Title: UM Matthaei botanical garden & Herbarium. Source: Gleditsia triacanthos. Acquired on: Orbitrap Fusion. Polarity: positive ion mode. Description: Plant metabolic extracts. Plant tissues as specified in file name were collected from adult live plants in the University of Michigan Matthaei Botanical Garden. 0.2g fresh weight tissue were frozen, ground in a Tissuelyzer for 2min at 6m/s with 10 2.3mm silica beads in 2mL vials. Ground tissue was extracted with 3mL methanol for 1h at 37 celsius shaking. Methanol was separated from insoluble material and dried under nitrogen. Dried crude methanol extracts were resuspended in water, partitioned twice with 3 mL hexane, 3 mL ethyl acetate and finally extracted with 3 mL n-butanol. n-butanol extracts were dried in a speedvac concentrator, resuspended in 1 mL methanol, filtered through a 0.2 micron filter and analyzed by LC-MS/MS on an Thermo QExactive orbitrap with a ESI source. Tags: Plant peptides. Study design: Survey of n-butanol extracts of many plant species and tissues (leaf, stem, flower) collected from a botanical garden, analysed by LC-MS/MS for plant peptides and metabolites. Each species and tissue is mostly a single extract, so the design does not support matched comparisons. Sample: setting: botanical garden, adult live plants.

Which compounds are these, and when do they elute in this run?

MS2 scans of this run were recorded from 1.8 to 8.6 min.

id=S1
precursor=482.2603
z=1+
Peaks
[123.1168,2.4%]
[127.0391,2.4%]
[147.1168,11.9%] C11H15+
[165.1274,14.6%] C11H17O+
[183.1379,4.0%] C11H19O2+
[193.1225,2.3%]
[229.1432,12.9%] C12H21O4+
[267.1589,46.0%]
[285.1695,100.0%] C15H25O5+ (C6H15NO6 lost)
[337.1639,2.4%]
[355.1748,4.7%] C18H27O7+ (C3H13NO4 lost)
[373.1859,2.6%]
Result: Ion C21H40NO11+, likely [M+NH4]+ of C21H36O11; structure open. Eluted at 5.3 min.

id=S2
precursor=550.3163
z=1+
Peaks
[85.0653,4.5%] C5H9O+
[86.0969,3.9%]
[95.0860,2.7%]
[104.1074,37.9%] C5H14NO+
[115.0393,3.6%]
[121.1012,3.2%]
[133.0493,3.0%]
[184.0733,100.0%] C5H15NO4P+
[203.1799,8.5%] C15H23+
[221.1898,6.2%] C15H25O+
[239.2003,7.4%] C15H27O2+
[452.2405,2.6%]
[514.2922,4.8%] C26H45NO7P+ (2 H2O lost)
[532.3032,16.9%] C26H47NO8P+ (H2O lost)
[550.3148,28.9%] C26H49NO9P+ precursor
Result: Ion formula C26H49NO9P+; adduct and structure open. Likely class: Glycerophospholipids. Eluted at 5.9 min.

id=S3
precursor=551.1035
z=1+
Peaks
[69.0341,2.5%] C4H5O+
[81.0340,2.2%] C5H5O+
[85.0289,10.0%] C4H5O2+
[97.0288,3.1%] C5H5O2+
[99.0444,2.1%] C5H7O2+
[105.0185,3.8%] C3H5O4+
[109.0287,6.2%] C6H5O2+
[127.0391,12.7%] C6H7O3+
[145.0495,4.1%] C6H9O4+
[159.0287,6.4%] C6H7O5+
[209.0805,5.2%]
[303.0497,100.0%] C15H11O7+
Result: Level 2: Quercetin 3-O-malonylglucoside | C24H22O15 | [M+H]+ | O=C(O)CC(=O)OCC1OC(Oc2c(-c3ccc(O)c(O)c3)oc3cc(O)cc(O)c3c2=O)C(O)C(O)C1O No standard was run, so an isomer is possible. Compound class: Phenylpropanoids and polyketides > Flavonoids. Eluted at 4.7 min.

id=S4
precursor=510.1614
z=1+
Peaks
[69.0342,6.4%] C4H5O+
[85.0289,21.2%] C4H5O2+
[91.0547,100.0%] C7H7+
[97.0288,16.5%] C5H5O2+
[105.0185,9.3%] C3H5O4+
[127.0390,24.9%] C6H7O3+
[145.0496,22.3%] C6H9O4+
[159.0287,10.0%] C6H7O5+
[245.0435,8.0%]
[267.1587,17.8%] C15H23O4+
[269.0807,28.1%] C16H13O4+
[285.1692,29.9%]
[293.0801,12.9%]
[311.0907,13.1%] C18H15O5+ (C5H13NO7 lost)
[335.0920,33.5%] C20H15O5+ (C3H13NO7 lost)
[353.1012,16.2%] C20H17O6+ (C3H11NO6 lost)
[439.1044,8.3%] C23H19O9+ (H9NO3 lost)
[457.1116,9.5%] C23H21O10+ (2 H2O + NH3 lost)
Result: Ion C23H28NO12+, likely [M+NH4]+ of C23H24O12; structure open. Likely class: Organooxygen compounds. Eluted at 5.6 min.

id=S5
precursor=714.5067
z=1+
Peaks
[57.0706,5.8%] C4H9+
[67.0551,3.2%]
[69.0707,3.9%]
[71.0861,5.0%] C5H11+
[81.0704,6.5%] C6H9+
[83.0861,5.4%] C6H11+
[85.1015,2.7%]
[93.0701,3.4%]
[95.0860,10.2%] C7H11+
[109.1014,4.8%] C8H13+
[121.1015,7.1%] C9H13+
[239.2375,4.7%] C16H31O+
[304.2632,4.5%] C20H34NO+
[313.2697,2.8%]
[336.9865,3.0%]
[337.0219,5.3%]
[496.2680,3.0%]
[573.4872,100.0%] C37H65O4+ (C2H8NO4P lost)
Result: Fragments are those of a phosphatidylethanolamine. Mass fits PE 34:3, C39H72NO8P, as [M+H]+. Eluted at 6.5 min.

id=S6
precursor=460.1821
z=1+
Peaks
[69.0342,3.9%]
[85.0289,29.0%] C4H5O2+
[87.0083,2.8%]
[97.0289,12.1%] C5H5O2+
[99.0443,3.6%]
[105.0186,20.2%] C3H5O4+
[108.0445,5.9%]
[109.0287,10.8%] C6H5O2+
[127.0391,40.3%] C6H7O3+
[145.0495,26.2%] C6H9O4+
[154.0627,2.9%]
[159.0290,11.0%] C6H7O5+
[163.0752,10.2%] C10H11O2+
[195.1015,100.0%] C11H15O3+
[213.0383,3.2%]
[230.0662,4.6%] C9H12NO6+
[231.0498,14.4%] C9H11O7+
[248.0773,4.1%] C9H14NO7+
Result: Ion C20H30NO11+, likely [M+NH4]+ of C20H26O11; structure open. Eluted at 5.4 min.
Ranked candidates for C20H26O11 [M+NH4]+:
0.11 C=CCc1cc(OC)c(OC2OC(COC(=O)CC(=O)O)C(O)C(O)C2O)c(OC)c1 (in silico)
0.89 other

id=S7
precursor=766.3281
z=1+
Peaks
[137.0593,6.8%] C8H9O2+
[181.0493,9.2%] C9H9O4+
[189.0910,16.2%] C12H13O2+
[209.0811,14.2%] C11H13O4+
[219.1016,40.7%] C13H15O3+
[221.0808,4.8%] C12H13O4+
[277.0855,8.5%] C18H13O3+
[309.1124,6.3%] C19H17O4+
[311.1266,8.3%]
[321.1122,6.4%] C20H17O4+
[329.1380,71.7%] C19H21O5+
[339.1230,28.5%] C20H19O5+
[343.1533,6.2%] C20H23O5+
[353.1376,5.3%] C21H21O5+
[357.1330,30.2%] C20H21O6+
[371.1486,100.0%] C21H23O6+
[375.1428,8.1%] C20H23O7+
[389.1585,46.6%] C21H25O7+
Result: Ion C37H52NO16+, likely [M+NH4]+ of C37H48O16; structure open. Eluted at 4.8 min.

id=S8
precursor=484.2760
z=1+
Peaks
[69.0342,5.0%] C4H5O+
[71.0862,17.5%] C5H11+
[85.0289,3.9%]
[87.0445,9.0%] C4H7O2+
[97.0288,10.9%] C5H5O2+
[99.0808,82.7%] C6H11O+
[115.0392,25.1%] C5H7O3+
[129.1274,11.7%] C8H17O+
[133.0496,28.5%] C5H9O4+
[145.0495,3.5%]
[155.1428,2.8%]
[173.1536,100.0%] C10H21O2+
Result: Ion C21H42NO11+, likely [M+NH4]+ of C21H38O11; structure open. Likely class: Fatty Acyls. Eluted at 5.1 min.

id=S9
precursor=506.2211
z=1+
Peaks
[69.0342,5.0%] C4H5O+
[73.0291,10.4%] C3H5O2+
[85.0289,7.5%] C4H5O2+
[87.0447,7.0%] C4H7O2+
[97.0288,13.9%] C5H5O2+
[115.0392,29.7%] C5H7O3+
[127.0388,4.7%] C6H7O3+
[133.0495,23.5%] C5H9O4+
[133.1010,3.6%]
[145.0493,6.2%] C6H9O4+
[163.0751,14.0%] C10H11O2+
[195.1014,100.0%] C11H15O3+
[201.0369,8.9%]
[202.0425,3.8%]
[349.1621,5.6%]
[350.1649,9.5%]
[408.2098,10.2%]
[409.2152,32.3%]
Result: Ion C22H36NO12+, likely [M+NH4]+ of C22H32O12; structure open. Likely class: Organooxygen compounds. Eluted at 4.8 min.
Ranked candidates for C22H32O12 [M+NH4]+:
0.19 C=CCc1cc(OC)c(OC2OC(COC3OCC(O)(CO)C3O)C(O)C(O)C2O)c(OC)c1 (in silico)
0.81 other

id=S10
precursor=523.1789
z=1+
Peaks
[185.0419,1.7%] C6H10NaO5+
[216.0757,2.1%] C11H13NaO3+•
[217.0834,2.7%] C11H14NaO3+
[267.0835,1.6%] C11H16NaO6+
[329.0841,10.5%] C12H18NaO9+ (C11H14O3 lost)
[361.1194,0.9%]
[379.1362,3.9%] C17H24NaO8+ (C6H8O4 lost)
[421.1462,1.2%] C19H26NaO9+ (C4H6O3 lost)
[461.1779,10.2%] C22H30NaO9+ (CH2O3 lost)
[463.1570,5.1%] C21H28NaO10+ (C2H4O2 lost)
[505.1681,0.7%] C23H30NaO11+ (H2O lost)
[523.1782,100.0%] C23H32NaO12+ precursor
Result: Ion C23H32NaO12+, likely [M+Na]+ of C23H32O12; structure open. Likely class: Saccharolipids. Eluted at 5.3 min.
Ranked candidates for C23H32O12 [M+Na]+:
0.17 CC=Cc1cc(OC)c(OC2OC(COC(=O)CC(C)(O)CC(=O)O)C(O)C(O)C2O)c(OC)c1 (in silico)
0.83 other

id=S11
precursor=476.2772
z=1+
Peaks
[62.0608,36.1%] C2H8NO+
[81.0704,6.3%] C6H9+
[93.0704,4.5%] C7H9+
[95.0860,8.4%] C7H11+
[105.0702,6.2%] C8H9+
[121.1014,4.7%] C9H13+
[133.1011,5.2%] C10H13+
[135.1169,6.4%] C10H15+
[149.1327,6.1%] C11H17+
[216.0633,6.1%] C5H15NO6P+
[243.2109,8.9%] C18H27+
[261.2213,20.9%] C18H29O+
[304.2632,82.9%] C20H34NO+ (C3H9O6P lost)
[317.2476,17.2%] C21H33O2+ (C2H10NO5P lost)
[335.2580,100.0%] C21H35O3+ (C2H8NO4P lost)
[415.2237,7.6%] C21H36O6P+ (C2H7NO lost)
[458.2667,7.3%] C23H41NO6P+ (H2O lost)
[476.2753,12.0%] C23H43NO7P+ precursor
Result: [M+H]+ of LPE 18:3, C23H42NO7P (rule-based lipid annotation). Double-bond position and branching are not determined. Eluted at 6.8 min.

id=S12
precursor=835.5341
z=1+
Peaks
[67.0548,5.5%] C5H7+
[71.0861,8.3%] C5H11+
[81.0705,11.4%] C6H9+
[85.1015,4.9%] C6H13+
[95.0859,12.5%] C7H11+
[97.1017,5.2%] C7H13+
[101.9388,4.0%]
[109.1012,7.9%] C8H13+
[123.1170,7.6%] C9H15+
[182.8553,3.5%]
[239.2374,8.2%] C16H31O+
[313.2722,4.6%]
[314.2774,4.9%]
[524.5428,4.4%]
[575.5029,100.0%] C37H67O4+
[579.1073,4.9%]
[710.9781,4.7%]
Result: Ion C43H80O13P+, likely [M+H]+ of C43H79O13P; structure open. Likely class: Glycerophospholipids. Eluted at 7.3 min.

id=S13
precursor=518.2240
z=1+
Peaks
[81.0340,3.2%] C5H5O+
[85.0289,46.4%] C4H5O2+
[97.0288,17.0%] C5H5O2+
[99.0444,6.6%] C5H7O2+
[103.0393,57.4%] C4H7O3+
[108.0448,2.9%]
[109.0287,11.4%] C6H5O2+
[127.0390,100.0%] C6H7O3+
[145.0495,85.2%] C6H9O4+
[163.0601,45.2%] C6H11O5+
[187.0601,9.3%] C8H11O5+
[195.1015,19.9%]
[205.0703,3.9%] C8H13O6+
[207.1013,2.9%]
[271.0806,12.5%] C12H15O7+
[289.0918,6.3%] C12H17O8+
[303.1226,3.8%]
[307.1021,5.7%]
Result: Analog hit: 2-(hydroxymethyl)-6-[[3,4,5-trihydroxy-6-(4-prop-2-enylphenoxy)oxan-2-yl]methoxy]oxane-3,4,5-triol | C=CCc1ccc(OC2OC(COC3OC(CO)C(O)C(O)C3O)C(O)C(O)C2O)cc1 | [M+NH4]+ | delta +42.0106 | +C2H2O. Ion C23H36NO12+, neutral C23H32O12. The scaffold is a hypothesis. Eluted at 5.3 min.

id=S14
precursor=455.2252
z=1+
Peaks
[245.0631,10.3%] C8H14NaO7+
[303.1047,42.2%] C11H20NaO8+ (C10H16O lost)
[385.1829,2.6%] C17H30NaO8+ (C4H6O lost)
[455.2249,100.0%] C21H36NaO9+ precursor
Result: Ion C21H36NaO9+, likely [M+Na]+ of C21H36O9; structure open. Eluted at 4.7 min.

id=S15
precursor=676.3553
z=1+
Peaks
[82.9136,4.2%]
[85.0288,10.1%] C4H5O2+
[95.0858,4.9%] C7H11+
[145.0496,8.9%] C6H9O4+
[149.1329,4.7%] C11H17+
[173.1328,4.4%] C13H17+
[189.1641,7.4%] C14H21+
[193.1220,5.0%] C12H17O2+
[243.2106,11.6%] C18H27+
[253.1951,5.4%] C19H25+
[271.2056,18.6%] C19H27O+
[289.2159,50.7%] C19H29O2+
[299.2010,8.8%] C20H27O2+
[317.2112,100.0%] C20H29O3+
[335.2230,24.6%] C20H31O4+
[336.9787,8.2%]
[337.0128,5.4%]
[443.2421,7.0%]
Result: Ion C32H54NO14+, likely [M+NH4]+ of C32H50O14; structure open. Likely class: Prenol lipids. Eluted at 5.6 min.

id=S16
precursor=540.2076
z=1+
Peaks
[69.0342,5.0%] C4H5O+
[73.0291,19.0%] C3H5O2+
[85.0289,21.9%] C4H5O2+
[91.0547,100.0%] C7H7+
[97.0288,17.7%] C5H5O2+
[107.0494,79.1%] C7H7O+
[115.0391,10.9%] C5H7O3+
[127.0391,11.5%] C6H7O3+
[133.0497,20.2%] C5H9O4+
[145.0496,18.7%] C6H9O4+
[149.0596,3.2%]
[163.0602,4.7%] C6H11O5+
[191.0704,5.1%] C11H11O3+
[229.0856,5.1%] C14H13O3+
[241.0703,4.3%] C11H13O6+
[259.0811,3.9%]
[377.2299,3.3%]
[378.2323,11.1%]
Result: Ion C25H34NO12+, likely [M+NH4]+ of C25H30O12; structure open. Eluted at 5.3 min.

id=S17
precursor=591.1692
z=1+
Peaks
[77.0390,2.9%]
[97.0883,2.4%]
[139.0389,5.7%] C7H7O3+
[207.0662,3.3%]
[229.8804,3.5%]
[249.0517,5.3%] C14H10NaO3+
[267.0607,3.9%]
[347.0946,100.0%] C12H20NaO10+
[365.1063,6.1%] C12H22NaO11+
[483.1123,11.9%]
[547.1805,8.4%] C25H32NaO12+ (CO2 lost)
[591.1693,99.6%] C26H32NaO14+ precursor
Result: Ion C26H32NaO14+, likely [M+Na]+ of C26H32O14; structure open. Eluted at 5.0 min.
Ranked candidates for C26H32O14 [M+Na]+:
0.13 O=C(OCc1ccccc1)c1c(O)cccc1OC1OC(COC2OC(CO)C(O)C(O)C2O)C(O)C(O)C1O (in silico)
0.87 other

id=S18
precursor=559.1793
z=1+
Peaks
[251.0677,100.0%] C14H12NaO3+
[331.0997,51.1%] C12H20NaO9+
[497.3083,2.1%]
[559.1779,40.5%] C26H32NaO12+ precursor
Result: Ion formula C26H32NaO12+; adduct and structure open. Eluted at 5.3 min.

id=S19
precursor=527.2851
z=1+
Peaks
[107.0858,5.7%] C8H11+
[119.0856,6.5%] C9H11+
[121.1012,9.8%] C9H13+
[133.1014,11.7%] C10H13+
[135.1169,13.1%] C10H15+
[141.0182,15.5%] C6H5O4+
[145.1011,6.7%] C11H13+
[147.1167,17.4%] C11H15+
[149.1323,13.5%] C11H17+
[159.1164,8.3%] C12H15+
[161.1324,18.6%] C12H17+
[171.1167,6.7%] C13H15+
[175.1474,8.7%]
[185.1321,7.6%] C14H17+
[231.2106,5.8%] C17H27+
[241.1949,27.7%] C18H25+
[259.2054,73.9%] C18H27O+
[351.2527,100.0%] C21H35O4+ (C6H8O6 lost)
Result: Ion formula C27H43O10+; adduct and structure open. Eluted at 7.0 min.

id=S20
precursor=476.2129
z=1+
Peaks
[57.0342,3.1%] C3H5O+
[69.0341,16.1%] C4H5O+
[85.0289,15.2%] C4H5O2+
[87.0445,35.3%] C4H7O2+
[97.0288,35.4%] C5H5O2+
[115.0392,100.0%] C5H7O3+
[127.0391,6.2%] C6H7O3+
[133.0495,99.6%] C5H9O4+
[137.0597,3.8%]
[145.0495,9.4%] C6H9O4+
[150.0760,11.7%] C5H12NO4+
[165.0909,19.2%] C10H13O2+
[180.0865,3.6%] C6H14NO5+
[189.0906,2.9%] C12H13O2+
[201.0909,2.5%]
[243.1017,2.9%] C15H15O3+
[259.0802,2.7%]
[277.0906,2.5%]
Result: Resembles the [M+NH4]+ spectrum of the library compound (CC(C)=CCc1cc(OC2OC(COC3OCC(O)(CO)C3O)C(O)C(O)C2O)ccc1O, m/z 490.2283); the precursor differs by -CH2. So [M+NH4]+ of C21H30O11. Reads as one CH2 fewer (demethylated form or lower homolog). The scaffold is a hypothesis. Eluted at 4.9 min.

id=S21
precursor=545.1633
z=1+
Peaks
[177.0544,1.1%] C10H9O3+
[207.0642,0.9%]
[229.0682,1.1%] C8H14NaO6+
[251.0677,1.1%] C14H12NaO3+
[317.0842,23.1%] C11H18NaO9+
[413.1176,2.0%]
[437.1051,1.2%] C18H22NaO11+ (C7H8O lost)
[515.3172,0.7%]
[545.1626,100.0%] C25H30NaO12+ precursor
Result: Ion C25H30NaO12+, likely [M+Na]+ of C25H30O12; structure open. Likely class: Benzene and substituted derivatives. Eluted at 5.3 min.

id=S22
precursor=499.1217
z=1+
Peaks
[167.0313,1.9%]
[185.0423,2.1%]
[227.0523,6.4%] C8H12NaO6+
[251.0676,10.1%] C14H12NaO3+
[271.0425,14.7%] C9H12NaO8+
[309.2430,3.8%]
[327.2554,1.8%]
[336.9966,2.5%]
[413.1197,8.9%] C20H22NaO8+ (C3H2O3 lost)
[425.0874,1.6%]
[455.1311,66.9%] C22H24NaO9+ (CO2 lost)
[499.1208,100.0%] C23H24NaO11+ precursor
Result: Ion C23H24NaO11+, likely [M+Na]+ of C23H24O11; structure open. Eluted at 6.1 min.
Ranked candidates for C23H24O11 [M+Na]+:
0.20 O=C(O)CC(=O)OCC1OC(Oc2ccccc2COC(=O)c2ccccc2)C(O)C(O)C1O (in silico)
0.80 other

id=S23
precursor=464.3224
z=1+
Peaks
[81.0704,16.0%] C6H9+
[95.0860,12.8%] C7H11+
[105.0703,9.3%] C8H9+
[107.0858,8.1%] C8H11+
[109.1015,16.2%] C8H13+
[119.0857,35.1%] C9H11+
[123.1167,14.8%] C9H15+
[127.1119,28.1%] C8H15O+
[133.1011,27.1%] C10H13+
[135.1169,74.4%] C10H15+
[143.1066,28.5%] C8H15O2+
[147.1172,17.2%] C11H15+
[153.1275,22.9%] C10H17O+
[161.1326,15.1%] C12H17+
[203.1796,92.1%] C15H23+
[221.1899,100.0%] C15H25O+
[239.2001,9.0%] C15H27O2+
[302.0746,20.6%]
Result: Ion C23H46NO8+, likely [M+NH4]+ of C23H42O8; structure open. Eluted at 5.1 min.

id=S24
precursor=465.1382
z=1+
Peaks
[85.0287,1.2%]
[184.0736,3.4%]
[216.0754,7.2%] C11H13NaO3+•
[217.0833,17.7%] C11H14NaO3+
[227.0528,4.1%] C8H12NaO6+
[271.0421,5.4%] C9H12NaO8+ (C11H14O3 lost)
[303.0496,22.0%] C13H12NaO7+ (C7H14O4 lost)
[379.1360,9.6%] C17H24NaO8+ (C3H2O3 lost)
[403.1388,1.8%]
[421.1465,55.0%] C19H26NaO9+ (CO2 lost)
[447.1065,1.9%]
[465.1366,100.0%] C20H26NaO11+ precursor
Result: Ion C20H26NaO11+, likely [M+Na]+ of C20H26O11; structure open. Eluted at 5.4 min.
Ranked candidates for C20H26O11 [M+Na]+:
0.18 CC=Cc1cc(OC)c(OC2OC(COC(=O)CC(=O)O)C(O)C(O)C2O)c(OC)c1 (in silico)
0.82 other

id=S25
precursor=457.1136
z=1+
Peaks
[91.0547,50.8%] C7H7+
[97.0287,3.4%]
[233.0440,7.8%] C12H9O5+
[239.0704,6.3%] C15H11O3+
[245.0442,6.7%] C13H9O5+
[257.0439,4.2%] C14H9O5+
[257.0801,5.9%] C15H13O4+
[279.1008,4.5%] C18H15O3+ (C5H6O7 lost)
[293.0805,19.9%] C18H13O4+ (C5H8O6 lost)
[307.0948,4.2%]
[311.0916,3.9%]
[317.0803,14.3%] C20H13O4+ (C3H8O6 lost)
[323.0907,3.6%]
[335.0911,100.0%] C20H15O5+ (C3H6O5 lost)
[353.1015,22.4%] C20H17O6+ (C3H4O4 lost)
[421.0904,6.1%]
[439.1021,12.8%] C23H19O9+ (H2O lost)
[457.1121,3.3%] C23H21O10+ precursor
Result: Best ion formula, uncertain: C23H21O10+. Eluted at 5.6 min.

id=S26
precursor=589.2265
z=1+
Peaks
[57.0619,1.6%]
[57.9482,1.7%]
[104.1093,2.0%]
[141.1178,2.1%]
[147.1608,2.1%]
[189.0521,4.8%] C9H10NaO3+
[216.0759,6.0%] C11H13NaO3+•
[336.9707,5.0%]
[337.0112,6.4%]
[337.0688,2.3%] C17H14NaO6+
[352.1121,3.3%] C15H21NaO8+•
[354.1156,2.3%]
[365.1206,5.2%] C16H22NaO8+
[379.1358,15.3%] C17H24NaO8+
[395.1324,5.8%]
[427.1721,17.7%] C22H28NaO7+ (C6H10O5 lost)
[589.2260,100.0%] C28H38NaO12+ precursor
Result: Ion C28H38NaO12+, likely [M+Na]+ of C28H38O12; structure open. Eluted at 6.0 min.

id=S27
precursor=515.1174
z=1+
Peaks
[131.0467,2.3%] C7H8NaO+
[177.0549,11.3%] C10H9O3+
[223.0727,3.3%] C13H12NaO2+
[227.0532,7.1%] C8H12NaO6+
[245.0622,5.6%]
[249.0520,19.7%] C14H10NaO3+
[267.0626,22.1%] C14H12NaO4+
[271.0424,21.0%] C9H12NaO8+
[289.0524,14.9%] C9H14NaO9+
[363.0682,4.9%] C15H16NaO9+ (C8H8O3 lost)
[389.0486,3.9%] C16H14NaO10+ (C7H10O2 lost)
[407.0583,11.7%] C16H16NaO11+ (C7H8O lost)
[427.1352,2.7%] C21H24NaO8+ (C2O4 lost)
[429.1141,5.8%]
[430.2268,1.7%]
[471.1259,36.3%] C22H24NaO10+ (CO2 lost)
[497.0979,1.4%]
[515.1158,100.0%] C23H24NaO12+ precursor
Result: Ion C23H24NaO12+, likely [M+Na]+ of C23H24O12; structure open. Eluted at 5.6 min.
Ranked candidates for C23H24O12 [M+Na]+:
0.16 O=C(O)CC(=O)OCC1OC(Oc2cccc(O)c2C(=O)OCc2ccccc2)C(O)C(O)C1O (in silico)
0.84 other
